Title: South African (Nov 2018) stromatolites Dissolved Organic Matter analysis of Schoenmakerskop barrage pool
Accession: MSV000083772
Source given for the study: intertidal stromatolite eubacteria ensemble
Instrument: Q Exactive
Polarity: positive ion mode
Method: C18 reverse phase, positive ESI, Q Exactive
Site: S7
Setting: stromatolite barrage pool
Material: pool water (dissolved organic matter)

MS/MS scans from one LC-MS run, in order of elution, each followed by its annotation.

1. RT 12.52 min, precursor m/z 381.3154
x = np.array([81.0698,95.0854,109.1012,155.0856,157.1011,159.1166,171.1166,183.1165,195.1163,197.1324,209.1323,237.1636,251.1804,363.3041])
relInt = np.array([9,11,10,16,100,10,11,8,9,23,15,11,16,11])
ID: Ion formula C27H41O+; adduct and structure open. Estimated probability 0.99.
Peak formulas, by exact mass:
81.0698 C6H9+
95.0854 C7H11+
109.1012 C8H13+
155.0856 C12H11+
157.1011 C12H13+
159.1166 C12H15+
171.1166 C13H15+
183.1165 C14H15+
195.1163 C15H15+
197.1324 C15H17+
209.1323 C16H17+
237.1636 C18H21+
363.3041 C27H39+
Chance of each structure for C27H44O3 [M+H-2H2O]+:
CC(CCCC(C)(C)O)C1CCC2C3=CC=C4CC(O)CC(O)C4(C)C3CCC21C, p=0.07
1alpha,25-Dihydroxy-previtamin D3, CC1=C(C=CC2=CCCC3(C)C2CCC3C(C)CCCC(C)(C)O)CC(O)CC1O, p=0.06
CC(C)C(O)CCC(C)C1CCC2C3C=CC4=CC(O)CC(O)C4(C)C3CCC12C, p=0.05
not listed, p=0.82

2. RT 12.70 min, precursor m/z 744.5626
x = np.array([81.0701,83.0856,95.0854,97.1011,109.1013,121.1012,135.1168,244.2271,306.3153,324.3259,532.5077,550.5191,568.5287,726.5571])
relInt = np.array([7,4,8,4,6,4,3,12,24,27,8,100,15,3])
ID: Likely formula C41H77NO10 ([M+H]+, ion C41H78NO10+). Estimated probability 0.94.
Peak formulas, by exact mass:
81.0701 C6H9+
83.0856 C6H11+
95.0854 C7H11+
109.1013 C8H13+
244.2271 C14H30NO2+
306.3153 C21H40N+
324.3259 C21H42NO+
532.5077 C35H66NO2+
550.5191 C35H68NO3+
568.5287 C35H70NO4+
Chance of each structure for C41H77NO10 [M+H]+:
CCCCCCCCCCCCC(O)C(=O)NC(COC1OC(C(=O)O)C(O)C(O)C1O)C(O)CCCCCCCCCC1CC1CCCCCC, p=0.50
not listed, p=0.50

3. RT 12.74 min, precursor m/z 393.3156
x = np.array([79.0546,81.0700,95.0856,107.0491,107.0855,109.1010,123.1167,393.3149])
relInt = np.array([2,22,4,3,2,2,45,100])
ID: Ion formula C28H41O+; adduct and structure open. Estimated probability 0.97.
Peak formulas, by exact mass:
81.0700 C6H9+
95.0856 C7H11+
107.0491 C7H7O+
123.1167 C9H15+
393.3149 precursor
